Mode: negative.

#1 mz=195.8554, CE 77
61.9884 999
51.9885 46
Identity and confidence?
Unknown. Retention time: 5.8 min.

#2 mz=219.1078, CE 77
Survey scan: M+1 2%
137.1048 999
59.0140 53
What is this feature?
No annotation. Retention time: 5.7 min.

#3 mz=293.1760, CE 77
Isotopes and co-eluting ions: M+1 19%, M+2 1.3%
221.1546 999 C14H21O2- loss of C3H4O2
236.1053 557 C13H16O4-•
220.1474 472 C14H20O2-•
217.9299 74
192.1164 73
275.7024 71
220.0706 67
145.1772 66
60.0755 57
Best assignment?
The ion is best explained as C17H25O4-. Retention time: 5.8 min.

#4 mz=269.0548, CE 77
143.0466 999 C5H7N2O3-
214.0335 264
74.0634 263
60.9308 236
Identity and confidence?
Composition C8H14ClN2O6-; not identified further. Another ion of the same compound would help confirm this. Estimated probability 0.94. Retention time: 5.8 min.

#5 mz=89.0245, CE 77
89.0245 999 C3H5O3- precursor
43.0191 453 C2H3O- loss of CH2O2
57.0456 117
69.9914 115
Identity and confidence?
Composition C3H5O3-; not identified further. Estimated probability 1.00. Retention time: 5.8 min.

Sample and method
Organism or sample type: Escherichia coli
Mass spectrometer: Thermo Orbitrap Exploris 240
Dose: 4x MIC
Strain: clinical isolate
Time: 4 h
Material: bacterial cell pellet
Project: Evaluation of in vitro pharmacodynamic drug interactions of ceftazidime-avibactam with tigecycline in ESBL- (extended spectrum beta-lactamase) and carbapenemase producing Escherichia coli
